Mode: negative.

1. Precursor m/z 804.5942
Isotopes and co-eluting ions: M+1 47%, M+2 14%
Large [> 20 %]: [357.281 [C24H37O2-]]
Small [≤ 20 %]: [255.233 [C16H31O2-],269.249,281.249 [C18H33O2-],327.235,446.306 [C23H45NO5P-],464.317 [C23H47NO6P-],744.563,804.594 [C47H83NO7P- (precursor)]]
ID: Composition C47H83NO7P-; not identified further. Class: Glycerophospholipids. Estimated probability 1.00. Retention 747 s. Collision energy 25.

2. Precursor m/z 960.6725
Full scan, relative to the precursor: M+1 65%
Large [> 20 %]: [283.244 [C21H31-],327.234 [C22H31O2-],365.344 [C24H45O2-],900.648]
Small [≤ 20 %]: [78.958,101.023,112.985,161.045 [C6H9O5-],168.043,174.956,179.056,217.155,229.197 [C17H25-],273.192,355.323 [C22H43O3-],496.702,590.421 [C31H61NO7P-],637.023]
ID: Head-group and chain ions give phosphatidylcholine: PC 22:6_24:1, C54H94NO8P, [M+HCOO]-. Double-bond positions are not determined. Retention 748 s. Collision energy 25.

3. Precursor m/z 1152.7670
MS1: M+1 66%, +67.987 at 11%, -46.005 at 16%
Large [> 20 %]: [89.024,101.024,113.024 [C5H5O3-],119.034 [C4H7O4-],143.035 [C6H7O4-],161.045 [C6H9O5-],179.056 [C6H11O6-],221.067 [C8H13O7-],263.078 [C10H15O8-],620.601,782.655 [C46H88NO8-],1106.763 [C58H108NO18- loss of CH2O2]]
Small [≤ 20 %]: [87.008,125.024,131.034,149.045,245.067 [C10H13O7-],944.706 [C52H98NO13-]]
ID: Composition C59H110NO20-; not identified further. Estimated probability 0.98. Retention 749 s. Collision energy 25.

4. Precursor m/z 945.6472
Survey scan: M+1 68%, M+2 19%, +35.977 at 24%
Large [> 20 %]: [241.013 [C6H10O8P-],283.266 [C18H35O2-],301.902,363.329,945.650 [C51H94O13P- (precursor)]]
Small [≤ 20 %]: [78.958,95.071,152.995 [C3H6O5P-],309.282,419.259 [C21H40O6P-],545.891,581.317,679.691]
ID: PI 18:0_24:2, C51H95O13P, [M-H]-; phosphatidylinositol by its class-specific fragments. Chain lengths come from the fragments; sn-positions and double-bond positions are open. Retention 750 s. Collision energy 25.

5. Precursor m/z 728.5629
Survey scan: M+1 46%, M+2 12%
Large [> 20 %]: [281.250 [C18H33O2-],309.281 [C20H37O2-],728.563 [C41H79NO7P- (precursor)]]
Small [≤ 20 %]: [140.012,255.234,418.274,436.284 [C21H43NO6P-],446.305,464.316 [C23H47NO6P-]]
ID: Composition C41H79NO7P-; not identified further. Class: Glycerophospholipids. Estimated probability 1.00. Retention 753 s. Collision energy 25.

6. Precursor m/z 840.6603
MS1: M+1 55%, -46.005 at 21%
Large [> 20 %]: [89.024,101.024,113.024,119.034 [C4H7O4-],632.601 [C41H78NO3-],794.654 [C47H88NO8- loss of CH2O2]]
Small [≤ 20 %]: [85.029,87.008,143.035 [C6H7O4-],161.045 [C6H9O5-],179.056 [C6H11O6-],281.250 [C18H33O2-],303.233,309.279,351.327 [C23H43O2-],376.361,390.378,602.590]
ID: Composition C48H90NO10-; not identified further. Estimated probability 1.00. Retention 753 s. Collision energy 25.

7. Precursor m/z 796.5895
Large [> 20 %]: [281.250 [C18H33O2-],309.281 [C20H37O2-],333.281 [C22H37O2-],728.563 [C41H79NO7P- loss of C4H4O]]
Small [≤ 20 %]: [140.012,196.039,255.234,283.265 [C18H35O2-],305.251,436.284 [C21H43NO6P-],446.307,464.318,480.313,796.583 [C45H83NO8P- (precursor)]]
ID: Ion C45H83NO8P-, likely [M-H]- of C45H84NO8P; structure open. Class: Glycerophospholipids. Estimated probability 0.97. Retention 753 s. Collision energy 25.

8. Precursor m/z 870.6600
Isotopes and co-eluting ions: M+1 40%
Large [> 20 %]: [335.297 [C22H39O2-],810.644]
Small [≤ 20 %]: [96.960,168.043,279.235,307.266 [C20H35O2-],336.301,362.314,474.337,492.351]
ID: Ion C49H93NO9P-, likely [M+HCOO]- of C48H92NO7P; structure open. Class: Glycerophospholipids. Estimated probability 0.95. Retention 754 s. Collision energy 25.

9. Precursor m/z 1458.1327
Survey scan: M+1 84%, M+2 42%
Large [> 20 %]: [281.250 [C18H33O2-],309.281 [C20H37O2-],728.563]
Small [≤ 20 %]: [446.305,464.316 [C23H47NO6P-],729.565]
ID: Composition C82H159N2O14P2-; not identified further. Class: Glycerophospholipids. This ion alone may not settle the call. Estimated probability 0.98. Retention 755 s. Collision energy 25.

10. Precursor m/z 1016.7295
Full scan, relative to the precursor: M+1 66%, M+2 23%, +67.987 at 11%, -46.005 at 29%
Large [> 20 %]: [89.024,101.024,113.024,119.034,161.045 [C6H9O5-],179.056 [C6H11O6-],646.617 [C42H80NO3-],970.724 [C54H100NO13- loss of CH2O2]]
Small [≤ 20 %]: [85.028,87.008,97.029,131.034,143.034,221.067 [C8H13O7-],365.344 [C24H45O2-],390.376 [C26H48NO-],790.661 [C48H88NO7-],808.670 [C48H90NO8-]]
ID: Composition C55H102NO15-; not identified further. Class: Sphingolipids. Estimated probability 0.98. Retention 756 s. Collision energy 25.

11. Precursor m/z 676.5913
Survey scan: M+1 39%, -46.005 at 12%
Large [> 20 %]: [630.586 [C41H76NO3- loss of CH2O2]]
Small [≤ 20 %]: [76.071,147.127,235.208 [C16H27O-],333.315,376.360 [C25H46NO-],522.804,548.669]
ID: Composition C42H78NO5-; not identified further. Estimated probability 0.95. Retention 757 s. Collision energy 25.

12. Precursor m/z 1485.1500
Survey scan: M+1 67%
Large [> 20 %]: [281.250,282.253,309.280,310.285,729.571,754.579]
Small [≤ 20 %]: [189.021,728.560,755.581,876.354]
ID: Unknown. Retention 757 s. Collision energy 25.

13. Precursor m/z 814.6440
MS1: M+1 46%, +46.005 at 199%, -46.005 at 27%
Large [> 20 %]: [89.024,101.024,113.024 [C5H5O3-],119.035 [C4H7O4-],281.250 [C18H33O2-],606.585 [C39H76NO3-],768.637 [C45H86NO8- loss of CH2O2]]
Small [≤ 20 %]: [131.035 [C5H7O4-],136.957,143.034,161.045 [C6H9O5-],179.056 [C6H11O6-],279.235,282.254,309.282 [C20H37O2-],364.185,537.346,754.585 [C43H80NO9- loss of C3H8O]]
ID: Composition C46H88NO10-; not identified further. Estimated probability 0.97. Retention 757 s. Collision energy 25.

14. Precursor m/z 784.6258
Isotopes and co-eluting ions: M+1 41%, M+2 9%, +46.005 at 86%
Large [> 20 %]: [335.297 [C22H39O2-],784.626 [C45H87NO7P- (precursor)]]
Small [≤ 20 %]: [267.233,279.234,281.250 [C18H33O2-],295.266 [C19H35O2-],307.265 [C20H35O2-],309.281 [C20H37O2-],323.296,448.322,466.332 [C23H49NO6P-]]
ID: Ion C45H87NO7P-, likely [M-H]- of C45H88NO7P; structure open. Class: Glycerophospholipids. Estimated probability 1.00. Retention 757 s. Collision energy 25.

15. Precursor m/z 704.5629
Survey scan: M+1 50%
Large [> 20 %]: [255.234 [C16H31O2-]]
Small [≤ 20 %]: [448.321,466.331 [C23H49NO6P-],704.564 [C39H79NO7P- (precursor)]]
ID: Composition C39H79NO7P-; not identified further. Class: Glycerophospholipids. Estimated probability 0.98. Retention 762 s. Collision energy 25.

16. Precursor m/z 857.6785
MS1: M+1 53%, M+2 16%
Large [> 20 %]: [168.043 [C4H11NO4P-],797.657 [C46H90N2O6P- loss of C2H4O2]]
Small [≤ 20 %]: [78.958]
ID: [M+HCOO]- of SM 42:2;O2, C47H93N2O6P. Estimated probability 1.00. Retention 763 s. Collision energy 25.

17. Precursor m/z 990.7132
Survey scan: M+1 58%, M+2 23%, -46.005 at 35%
Large [> 20 %]: [89.024,101.024,113.024 [C5H5O3-],119.034,179.056 [C6H11O6-],620.600 [C40H78NO3-],944.709 [C52H98NO13- loss of CH2O2]]
Small [≤ 20 %]: [85.029,87.008 [C3H3O3-],97.028,131.034,143.035 [C6H7O4-],161.045 [C6H9O5-],221.067,339.328 [C22H43O2-],364.361,764.650,782.651]
ID: Composition C53H100NO15-; not identified further. Class: Sphingolipids. Estimated probability 0.97. Retention 765 s. Collision energy 25.

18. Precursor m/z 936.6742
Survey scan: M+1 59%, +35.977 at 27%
Large [> 20 %]: [303.234 [C20H31O2-],365.343 [C24H45O2-],876.648]
Small [≤ 20 %]: [168.043 [C4H11NO4P-],281.288,301.902,551.042,590.424]
ID: Lipid: PC 20:4_24:1 (C52H94NO8P, [M+HCOO]-). Double-bond positions are not determined. Retention 766 s. Collision energy 25.

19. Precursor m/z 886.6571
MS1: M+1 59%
Large [> 20 %]: [253.218 [C16H29O2-],255.234 [C16H31O2-],281.250 [C18H33O2-],337.313 [C22H41O2-],363.329 [C24H43O2-],826.636 [C47H89NO8P- loss of C2H4O2]]
Small [≤ 20 %]: [168.043 [C4H11NO4P-],224.069,309.281 [C20H37O2-],365.344 [C24H45O2-],562.390]
ID: PC 40:2, C48H92NO8P, [M+HCOO]-; phosphatidylcholine by its class-specific fragments. Only the total of carbons and double bonds is known. Retention 767 s. Collision energy 25.

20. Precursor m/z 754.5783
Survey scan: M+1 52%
Large [> 20 %]: [335.297 [C22H39O2-]]
Small [≤ 20 %]: [307.265 [C20H35O2-],309.281,418.275,436.284 [C21H43NO6P-],754.579 [C43H81NO7P- (precursor)]]
ID: Composition C43H81NO7P-; not identified further. Class: Glycerophospholipids. Estimated probability 0.98. Retention 768 s. Collision energy 25.

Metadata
Source: Homo sapiens
Instrument: ABI Sciex 6600 TripleTOF
Material: Cultured cells
Genotype: circLARP2 knockout
Strain: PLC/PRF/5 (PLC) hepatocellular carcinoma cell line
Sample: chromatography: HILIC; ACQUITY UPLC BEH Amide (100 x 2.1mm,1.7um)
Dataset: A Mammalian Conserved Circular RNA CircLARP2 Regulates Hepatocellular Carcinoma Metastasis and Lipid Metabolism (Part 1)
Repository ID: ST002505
